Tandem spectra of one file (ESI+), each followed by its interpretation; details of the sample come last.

Spectrum(title=1, energy=27.5, precursor_mz=612.5577, precursor_charge="1+", masses=[577.519, 339.290, 313.274, 96.965, 95.086, 91.058, 83.086, 81.071, 71.086, 57.071], heights=[70, 64, 100, 36, 45, 32, 49, 27, 36, 28], label=["", "", "C19H37O3+", "", "C7H11+", "", "C6H11+", "C6H9+", "C5H11+", "C4H9+"])
Assignment: [M+NH4]+ of DG 16:0_18:1, C37H70O5 (rule-based lipid annotation). Double-bond positions are not determined. Retention time: 1050 s.

Spectrum(title=2, energy=27.5, precursor_mz=419.3164, precursor_charge="1+", masses=[209.081, 202.116, 201.112, 149.024, 147.065, 129.055, 107.050, 85.102, 71.086, 57.071], heights=[17, 45, 46, 46, 16, 30, 68, 57, 100, 49], label=["C11H13O4+", "", "C10H17O4+", "C8H5O3+", "C6H11O4+", "C6H9O3+", "C7H7O+", "C6H13+", "C5H11+", "C4H9+"])
Assignment: Ion C26H43O4+, likely [M+H]+ of C26H42O4; structure open. Estimated probability 0.95. Retention time: 1050 s.
Candidates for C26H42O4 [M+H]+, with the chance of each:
Diisononyl phthalate, CC(C)CCCCCCOC(=O)c1ccccc1C(=O)OCCCCCCC(C)C: 0.21
Bis(3,5,5-trimethylhexyl) phthalate, CC(CCOC(=O)c1ccccc1C(=O)OCCC(C)CC(C)(C)C)CC(C)(C)C: 0.07
Dinonyl phthalate, CCCCCCCCCOC(=O)c1ccccc1C(=O)OCCCCCCCCC: 0.05
bis(4,6-dimethylheptyl) benzene-1,2-dicarboxylate, CC(C)CC(C)CCCOC(=O)c1ccccc1C(=O)OCCCC(C)CC(C)C: 0.03
something else: 0.64

Spectrum(title=3, energy=27.5, precursor_mz=436.3432, precursor_charge="1+", masses=[232.908, 209.081, 191.071, 167.034, 164.921, 149.024, 96.966, 96.922, 71.086, 57.071], heights=[53, 21, 14, 28, 40, 100, 12, 22, 30, 15], label=["", "C11H13O4+", "C11H11O3+", "C8H7O4+", "", "C8H5O3+", "", "", "C5H11+", "C4H9+"])
Assignment: Ion formula C26H46NO4+; adduct and structure open. This ion alone may not settle the call. Estimated probability 0.97. Retention time: 1051 s.

Spectrum(title=4, energy=27.5, precursor_mz=766.6932, precursor_charge="1+", masses=[549.489, 521.458, 493.426, 467.410, 109.102, 95.086, 83.086, 81.071, 71.086, 57.071], heights=[72, 85, 46, 72, 66, 100, 48, 57, 58, 72], label=["C35H65O4+", "C33H61O4+", "C31H57O4+", "C29H55O4+", "C8H13+", "C7H11+", "C6H11+", "C6H9+", "C5H11+", "C4H9+"])
Assignment: [M+NH4]+ of TG 44:1, C47H88O6 (rule-based lipid annotation). Retention time: 1114 s.

Spectrum(title=5, energy=27.5, precursor_mz=844.7406, precursor_charge="1+", masses=[599.504, 573.488, 547.474, 135.117, 123.117, 109.102, 95.086, 83.086, 81.071, 67.055], heights=[27, 27, 100, 23, 28, 37, 55, 28, 44, 34], label=["", "", "C35H63O4+", "C10H15+", "C9H15+", "C8H13+", "C7H11+", "C6H11+", "C6H9+", "C5H7+"])
Assignment: Level 3: TG 50:4 | C53H94O6 | [M+NH4]+. Retention time: 1122 s.

Spectrum(title=6, energy=27.5, precursor_mz=896.7705, precursor_charge="1+", masses=[599.505, 226.952, 216.923, 135.117, 123.117, 109.102, 95.086, 83.086, 81.071, 67.055], heights=[100, 39, 22, 29, 27, 36, 68, 22, 71, 38], label=["C39H67O4+", "", "", "C10H15+", "C9H15+", "C8H13+", "C7H11+", "C6H11+", "C6H9+", "C5H7+"])
Assignment: Lipid: TG 54:6 (C57H98O6, [M+NH4]+). Retention time: 1130 s.

Spectrum(title=7, energy=27.5, precursor_mz=901.7276, precursor_charge="1+", masses=[901.727, 623.504, 621.486, 619.471, 601.520, 599.504, 597.488, 95.086, 81.071, 67.055], heights=[100, 10, 22, 13, 9, 13, 8, 7, 8, 8], label=["C57H98NaO6+ precursor", "C39H68NaO4+", "C39H66NaO4+", "C39H64NaO4+", "", "C37H68NaO4+", "C37H66NaO4+", "C7H11+", "C6H9+", "C5H7+"])
Assignment: Ion C57H98NaO6+, likely [M+Na]+ of C57H98O6; structure open. Likely class: Glycerolipids. Estimated probability 0.90. Retention time: 1135 s.

Spectrum(title=8, energy=27.5, precursor_mz=870.7572, precursor_charge="1+", masses=[597.489, 575.505, 573.488, 261.222, 121.102, 109.102, 95.086, 83.086, 81.071, 67.055], heights=[68, 86, 62, 36, 47, 62, 100, 37, 92, 51], label=["C39H65O4+", "C37H67O4+", "C37H65O4+", "C18H29O+", "C9H13+", "C8H13+", "C7H11+", "C6H11+", "C6H9+", "C5H7+"])
Assignment: triacylglycerol; TG 52:5; C55H96O6; [M+NH4]+. Retention time: 1143 s.

Spectrum(title=9, energy=27.5, precursor_mz=875.7118, precursor_charge="1+", masses=[875.711, 619.471, 597.487, 595.471, 575.505, 573.489, 95.086, 83.086, 81.071, 67.055], heights=[100, 17, 23, 14, 16, 12, 15, 7, 12, 8], label=["C55H96NaO6+ precursor", "C39H64NaO4+", "C37H66NaO4+", "C37H64NaO4+", "", "", "C7H11+", "C6H11+", "C6H9+", "C5H7+"])
Assignment: Ion C55H96NaO6+, likely [M+Na]+ of C55H96O6; structure open. Likely class: Glycerolipids. Estimated probability 0.94. Retention time: 1145 s.

Spectrum(title=10, energy=27.5, precursor_mz=780.7087, precursor_charge="1+", masses=[535.473, 521.458, 509.458, 507.441, 109.102, 95.086, 83.086, 81.071, 71.086, 57.071], heights=[68, 64, 96, 55, 65, 100, 71, 76, 80, 77], label=["C34H63O4+", "C33H61O4+", "C32H61O4+", "C32H59O4+", "C8H13+", "C7H11+", "C6H11+", "C6H9+", "C5H11+", "C4H9+"])
Assignment: Level 3: TG 45:1 | C48H90O6 | [M+NH4]+. Retention time: 1165 s.

Spectrum(title=11, energy=27.5, precursor_mz=820.7406, precursor_charge="1+", masses=[549.489, 547.473, 521.458, 121.102, 109.102, 97.102, 95.086, 83.086, 81.071, 69.071], heights=[91, 57, 100, 37, 46, 38, 72, 47, 53, 38], label=["C35H65O4+", "C35H63O4+", "C33H61O4+", "C9H13+", "C8H13+", "C7H13+", "C7H11+", "C6H11+", "C6H9+", "C5H9+"])
Assignment: Level 3: TG 48:2 | C51H94O6 | [M+NH4]+. Retention time: 1178 s.

Spectrum(title=12, energy=27.5, precursor_mz=846.7561, precursor_charge="1+", masses=[575.504, 573.489, 549.489, 547.473, 109.102, 97.102, 95.086, 83.086, 81.071, 67.055], heights=[61, 59, 100, 44, 45, 34, 82, 40, 73, 42], label=["C37H67O4+", "C37H65O4+", "C35H65O4+", "C35H63O4+", "C8H13+", "C7H13+", "C7H11+", "C6H11+", "C6H9+", "C5H7+"])
Assignment: triacylglycerol; TG 50:3; C53H96O6; [M+NH4]+. Retention time: 1186 s.

Spectrum(title=13, energy=27.5, precursor_mz=851.7113, precursor_charge="1+", masses=[851.711, 597.486, 595.471, 578.524, 571.471, 549.489, 109.102, 95.086, 83.086, 81.071], heights=[100, 11, 11, 10, 12, 13, 9, 14, 10, 12], label=["C53H96NaO6+ precursor", "C37H66NaO4+", "C37H64NaO4+", "", "C35H64NaO4+", "", "C8H13+", "C7H11+", "C6H11+", "C6H9+"])
Assignment: Ion C53H96NaO6+, likely [M+Na]+ of C53H96O6; structure open. Likely class: Glycerolipids. Estimated probability 0.96. Retention time: 1189 s.

Spectrum(title=14, energy=27.5, precursor_mz=898.7874, precursor_charge="1+", masses=[601.520, 599.505, 135.117, 121.102, 109.102, 95.086, 83.086, 81.071, 69.071, 67.055], heights=[100, 85, 41, 40, 56, 85, 41, 82, 34, 52], label=["C39H69O4+", "C39H67O4+", "C10H15+", "C9H13+", "C8H13+", "C7H11+", "C6H11+", "C6H9+", "C5H9+", "C5H7+"])
Assignment: Lipid: TG 54:5 (C57H100O6, [M+NH4]+). Retention time: 1189 s.

Spectrum(title=15, energy=27.5, precursor_mz=834.7559, precursor_charge="1+", masses=[575.505, 563.504, 561.489, 535.474, 135.117, 121.102, 109.102, 95.086, 83.086, 81.071], heights=[55, 100, 68, 53, 50, 56, 54, 96, 75, 87], label=["C37H67O4+", "C36H67O4+", "C36H65O4+", "C34H63O4+", "C10H15+", "C9H13+", "C8H13+", "C7H11+", "C6H11+", "C6H9+"])
Assignment: Lipid: TG 49:2 (C52H96O6, [M+NH4]+). Retention time: 1225 s.

Spectrum(title=16, energy=27.5, precursor_mz=782.7245, precursor_charge="1+", masses=[537.489, 523.473, 509.458, 123.117, 109.102, 95.086, 85.102, 81.071, 71.086, 57.071], heights=[70, 85, 100, 35, 50, 74, 37, 45, 59, 70], label=["C34H65O4+", "C33H63O4+", "C32H61O4+", "C9H15+", "C8H13+", "C7H11+", "C6H13+", "C6H9+", "C5H11+", "C4H9+"])
Assignment: Lipid: TG 45:0 (C48H92O6, [M+NH4]+). Only the total of carbons and double bonds is known. Retention time: 1228 s.

Spectrum(title=17, energy=27.5, precursor_mz=848.7714, precursor_charge="1+", masses=[577.520, 575.504, 549.489, 121.102, 109.102, 97.102, 95.086, 83.086, 81.071, 69.071], heights=[47, 52, 100, 24, 31, 30, 52, 36, 41, 26], label=["C37H69O4+", "C37H67O4+", "C35H65O4+", "C9H13+", "C8H13+", "C7H13+", "C7H11+", "C6H11+", "C6H9+", "C5H9+"])
Assignment: Level 3: TG 50:2 | C53H98O6 | [M+NH4]+. Retention time: 1242 s.

Spectrum(title=18, energy=27.5, precursor_mz=853.7269, precursor_charge="1+", masses=[853.727, 599.502, 597.486, 577.520, 575.504, 571.471, 549.489, 95.086, 83.086, 81.071], heights=[100, 10, 14, 9, 10, 20, 18, 9, 7, 7], label=["C53H98NaO6+ precursor", "C37H68NaO4+", "C37H66NaO4+", "", "", "C35H64NaO4+", "", "C7H11+", "C6H11+", "C6H9+"])
Assignment: Ion C53H98NaO6+, likely [M+Na]+ of C53H98O6; structure open. Likely class: Glycerolipids. Estimated probability 0.96. Retention time: 1245 s.

Spectrum(title=19, energy=27.5, precursor_mz=822.7560, precursor_charge="1+", masses=[577.520, 551.505, 549.489, 523.473, 109.102, 95.086, 83.086, 81.071, 71.086, 57.071], heights=[37, 29, 100, 50, 29, 45, 28, 31, 34, 28], label=["C37H69O4+", "C35H67O4+", "C35H65O4+", "C33H63O4+", "C8H13+", "C7H11+", "C6H11+", "C6H9+", "C5H11+", "C4H9+"])
Assignment: [M+NH4]+ of TG 48:1, C51H96O6 (rule-based lipid annotation). Retention time: 1256 s.

Spectrum(title=20, energy=27.5, precursor_mz=827.7111, precursor_charge="1+", masses=[827.711, 599.502, 577.520, 571.471, 549.489, 545.455, 523.473, 95.086, 81.071, 71.086], heights=[100, 7, 8, 24, 23, 9, 10, 10, 7, 7], label=["C51H96NaO6+ precursor", "C37H68NaO4+", "", "C35H64NaO4+", "", "C33H62NaO4+", "", "C7H11+", "C6H9+", "C5H11+"])
Assignment: Ion C51H96NaO6+, likely [M+Na]+ of C51H96O6; structure open. Likely class: Glycerolipids. Estimated probability 0.94. Retention time: 1256 s.

Spectrum(title=21, energy=27.5, precursor_mz=760.5861, precursor_charge="1+", masses=[352.898, 299.063, 226.952, 216.923, 184.074, 158.964, 91.058, 90.977, 86.097, 80.949], heights=[11, 6, 62, 41, 100, 14, 4, 11, 5, 4], label=["", "", "", "", "C5H15NO4P+", "", "", "", "C5H12N+", ""])
Assignment: phosphatidylcholine; PC 34:1; C42H82NO8P; [M+H]+. Retention time: 1259 s.

Spectrum(title=22, energy=27.5, precursor_mz=796.7401, precursor_charge="1+", masses=[551.505, 523.473, 123.117, 109.102, 95.086, 85.102, 83.086, 81.071, 71.086, 57.071], heights=[46, 100, 14, 24, 40, 26, 19, 21, 38, 38], label=["C35H67O4+", "C33H63O4+", "C9H15+", "C8H13+", "C7H11+", "C6H13+", "C6H11+", "C6H9+", "C5H11+", "C4H9+"])
Assignment: Level 3: TG 46:0 | C49H94O6 | [M+NH4]+. Retention time: 1260 s.

Spectrum(title=23, energy=27.5, precursor_mz=848.7715, precursor_charge="1+", masses=[575.505, 551.505, 123.117, 109.102, 95.086, 85.102, 83.086, 81.071, 71.086, 67.055], heights=[100, 48, 19, 29, 49, 19, 27, 37, 26, 20], label=["C37H67O4+", "C35H67O4+", "C9H15+", "C8H13+", "C7H11+", "C6H13+", "C6H11+", "C6H9+", "C5H11+", "C5H7+"])
Assignment: triacylglycerol; TG 50:2; C53H98O6; [M+NH4]+. Retention time: 1264 s.

Spectrum(title=24, energy=27.5, precursor_mz=862.7877, precursor_charge="1+", masses=[603.536, 589.522, 577.520, 563.505, 121.102, 109.102, 95.086, 83.086, 81.071, 69.071], heights=[34, 25, 25, 100, 24, 30, 48, 39, 41, 26], label=["C39H71O4+", "C38H69O4+", "C37H69O4+", "C36H67O4+", "C9H13+", "C8H13+", "C7H11+", "C6H11+", "C6H9+", "C5H9+"])
Assignment: triacylglycerol; TG 51:2; C54H100O6; [M+NH4]+. Retention time: 1271 s.

Spectrum(title=25, energy=27.5, precursor_mz=836.7718, precursor_charge="1+", masses=[577.520, 563.505, 537.489, 109.102, 97.102, 95.086, 85.102, 83.086, 81.071, 71.086], heights=[61, 100, 83, 58, 47, 89, 36, 49, 67, 52], label=["C37H69O4+", "C36H67O4+", "C34H65O4+", "C8H13+", "C7H13+", "C7H11+", "C6H13+", "C6H11+", "C6H9+", "C5H11+"])
Assignment: Lipid: TG 49:1 (C52H98O6, [M+NH4]+). Retention time: 1282 s.

Spectrum(title=26, energy=27.5, precursor_mz=902.8190, precursor_charge="1+", masses=[603.536, 265.253, 135.117, 121.102, 109.102, 97.102, 95.086, 83.086, 81.071, 69.071], heights=[100, 22, 17, 17, 16, 16, 25, 18, 20, 15], label=["C39H71O4+", "C18H33O+", "C10H15+", "C9H13+", "C8H13+", "C7H13+", "C7H11+", "C6H11+", "C6H9+", "C5H9+"])
Assignment: [M+NH4]+ of TG 54:3, C57H104O6 (rule-based lipid annotation). Retention time: 1298 s.

Spectrum(title=27, energy=27.5, precursor_mz=907.7743, precursor_charge="1+", masses=[907.774, 625.518, 603.536, 265.253, 135.117, 100.864, 97.102, 95.086, 83.086, 81.070], heights=[100, 41, 35, 7, 5, 5, 5, 8, 6, 6], label=["C57H104NaO6+ precursor", "C39H70NaO4+", "", "C18H33O+", "C10H15+", "", "C7H13+", "C7H11+", "C6H11+", "C6H9+"])
Assignment: Level 3: C57H104O6 | [M+Na]+ | TG 54:3 or isomer. (triacylglycerol). Retention time: 1299 s.

Spectrum(title=28, energy=27.5, precursor_mz=876.8028, precursor_charge="1+", masses=[603.536, 577.520, 265.253, 135.117, 109.102, 97.102, 95.086, 83.086, 81.071, 69.071], heights=[52, 100, 25, 21, 28, 25, 45, 32, 33, 23], label=["C39H71O4+", "C37H69O4+", "C18H33O+", "C10H15+", "C8H13+", "C7H13+", "C7H11+", "C6H11+", "C6H9+", "C5H9+"])
Assignment: Level 3: TG 52:2 | C55H102O6 | [M+NH4]+. Retention time: 1304 s.

Spectrum(title=29, energy=27.5, precursor_mz=881.7578, precursor_charge="1+", masses=[881.759, 625.518, 603.536, 599.502, 577.520, 109.102, 97.973, 95.086, 83.086, 81.070], heights=[100, 15, 12, 26, 22, 5, 6, 7, 5, 5], label=["C55H102NaO6+ precursor", "C39H70NaO4+", "", "C37H68NaO4+", "", "C8H13+", "", "C7H11+", "C6H11+", "C6H9+"])
Assignment: Ion C55H102NaO6+, likely [M+Na]+ of C55H102O6; structure open. Likely class: Glycerolipids. Estimated probability 0.93. Retention time: 1306 s.

Spectrum(title=30, energy=27.5, precursor_mz=904.8342, precursor_charge="1+", masses=[605.551, 603.536, 265.253, 121.102, 109.102, 97.102, 95.086, 83.086, 81.071, 69.071], heights=[100, 53, 21, 16, 22, 23, 32, 24, 24, 16], label=["C39H73O4+", "C39H71O4+", "C18H33O+", "C9H13+", "C8H13+", "C7H13+", "C7H11+", "C6H11+", "C6H9+", "C5H9+"])
Assignment: Lipid: TG 54:2 (C57H106O6, [M+NH4]+). Retention time: 1370 s.

Spectrum(title=31, energy=27.5, precursor_mz=878.8185, precursor_charge="1+", masses=[605.551, 579.536, 577.520, 109.102, 97.102, 95.086, 85.102, 83.086, 81.071, 71.086], heights=[91, 82, 100, 44, 36, 60, 33, 41, 44, 44], label=["C39H73O4+", "C37H71O4+", "C37H69O4+", "C8H13+", "C7H13+", "C7H11+", "C6H13+", "C6H11+", "C6H9+", "C5H11+"])
Assignment: Level 3: TG 52:1 | C55H104O6 | [M+NH4]+. Retention time: 1384 s.

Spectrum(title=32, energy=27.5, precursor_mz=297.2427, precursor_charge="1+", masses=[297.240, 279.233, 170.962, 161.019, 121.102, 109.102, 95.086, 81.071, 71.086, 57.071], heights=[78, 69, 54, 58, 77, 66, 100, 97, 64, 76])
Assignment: Unknown. Retention time: 1449 s.

Spectrum(title=33, energy=27.5, precursor_mz=570.4583, precursor_charge="1+", masses=[177.113, 149.118, 133.086, 107.071, 96.965, 89.060, 87.045, 71.086, 69.071, 57.071], heights=[29, 20, 98, 8, 10, 100, 7, 10, 9, 6], label=["C8H17O4+", "C7H17O3+", "C6H13O3+", "C4H11O3+", "", "C4H9O2+", "C4H7O2+", "C5H11+", "C5H9+", "C4H9+"])
Assignment: Ion C29H64NO9+, likely [M+NH4]+ of C29H60O9; structure open. Likely class: Organooxygen compounds. Estimated probability 0.93. Retention time: 1449 s.
Candidates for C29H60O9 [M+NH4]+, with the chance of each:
CCCCCCCCCCCCCOCCOCCOCCOCCOCCOCCOCCOCCO: 0.12
CCCCCCCCCCCC(C)OCCOCCOCCOCCOCCOCCOCCOCCO: 0.10
CCCCCCCCCCOCCOCCOCCOCCOCCOCCOCCOCCOC(C)C: 0.05
CC(C)CCCCCCCCCCOCCOCCOCCOCCOCCOCCOCCOCCO: 0.03
something else: 0.70

Spectrum(title=34, energy=27.5, precursor_mz=371.3162, precursor_charge="1+", masses=[268.264, 189.112, 171.102, 147.065, 129.055, 111.045, 101.060, 91.058, 71.086, 57.071], heights=[42, 14, 32, 85, 100, 32, 47, 17, 28, 23], label=["", "", "", "C6H11O4+", "C6H9O3+", "C6H7O2+", "C5H9O2+", "", "C5H11+", "C4H9+"])
Assignment: Tentative: Di(2-ethylhexyl) adipate (C22H42O4, [M+H]+), CCCCC(CC)COC(=O)CCCCC(=O)OCC(CC)CCCC, or a close isomer. Belongs to Fatty Acyls. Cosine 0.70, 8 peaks. Retention time: 1475 s.

Spectrum(title=35, energy=27.5, precursor_mz=570.4577, precursor_charge="1+", masses=[177.113, 149.117, 133.086, 107.071, 96.964, 89.060, 87.045, 81.071, 69.071, 57.071], heights=[17, 22, 88, 7, 11, 100, 7, 7, 7, 8], label=["C8H17O4+", "C7H17O3+", "C6H13O3+", "C4H11O3+", "", "C4H9O2+", "C4H7O2+", "C6H9+", "C5H9+", "C4H9+"])
Assignment: Ion C29H64NO9+, likely [M+NH4]+ of C29H60O9; structure open. Likely class: Organooxygen compounds. Estimated probability 0.93. Retention time: 1518 s.
Candidates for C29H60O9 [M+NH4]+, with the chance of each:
CCCCCCCCCCCCCOCCOCCOCCOCCOCCOCCOCCOCCO: 0.12
CCCCCCCCCCCC(C)OCCOCCOCCOCCOCCOCCOCCOCCO: 0.10
CCCCCCCCCCOCCOCCOCCOCCOCCOCCOCCOCCOC(C)C: 0.05
CC(C)CCCCCCCCCCOCCOCCOCCOCCOCCOCCOCCOCCO: 0.03
something else: 0.70

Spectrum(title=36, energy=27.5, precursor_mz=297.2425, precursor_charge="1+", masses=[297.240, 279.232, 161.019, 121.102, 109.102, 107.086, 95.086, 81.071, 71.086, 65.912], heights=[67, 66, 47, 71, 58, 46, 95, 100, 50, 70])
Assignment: No confident match or formula. Retention time: 1555 s.

Spectrum(title=37, energy=27.5, precursor_mz=313.1435, precursor_charge="1+", masses=[209.081, 191.071, 149.024, 95.086, 91.055, 85.102, 83.086, 71.086, 59.050, 57.071], heights=[7, 5, 29, 7, 100, 5, 5, 8, 5, 9], label=["C11H13O4+", "C11H11O3+", "C8H5O3+", "C7H11+", "C7H7+", "C6H13+", "C6H11+", "C5H11+", "C3H7O+", "C4H9+"])
Assignment: [M+H]+ of C19H20O4: Benzyl butyl phthalate, CCCCOC(=O)c1ccccc1C(=O)OCc1ccccc1, or an isomer much like it. Likely class: Benzene and substituted derivatives. Estimated probability 0.90. Retention time: 1578 s.
Candidates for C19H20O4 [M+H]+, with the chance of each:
Benzyl butyl phthalate, CCCCOC(=O)c1ccccc1C(=O)OCc1ccccc1: 0.90
something else: 0.10

Spectrum(title=38, energy=27.5, precursor_mz=313.1439, precursor_charge="1+", masses=[209.081, 191.071, 149.024, 95.086, 91.055, 85.102, 81.071, 71.086, 59.050, 57.071], heights=[6, 5, 29, 6, 100, 4, 4, 7, 5, 10], label=["C11H13O4+", "C11H11O3+", "C8H5O3+", "C7H11+", "C7H7+", "", "", "C5H11+", "C3H7O+", "C4H9+"])
Assignment: [M+H]+ of C19H20O4: Benzyl butyl phthalate, CCCCOC(=O)c1ccccc1C(=O)OCc1ccccc1, or an isomer much like it. Likely class: Benzene and substituted derivatives. Estimated probability 0.90. Retention time: 1599 s.
Candidates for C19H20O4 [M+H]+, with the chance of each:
Benzyl butyl phthalate, CCCCOC(=O)c1ccccc1C(=O)OCc1ccccc1: 0.90
something else: 0.10

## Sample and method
Organism or sample type: Homo sapiens
Instrument: Thermo Q Exactive Orbitrap
Clinical group: healthy
Material: adipose tissue
Extract: acetonitrile phase (polar lipids)
This injection: extraction phase: ACN; chromatography: Reversed phase; Thermo Accucore C18 (150 x 2.1mm,2.6um); sample source: Abdominal WAT
Data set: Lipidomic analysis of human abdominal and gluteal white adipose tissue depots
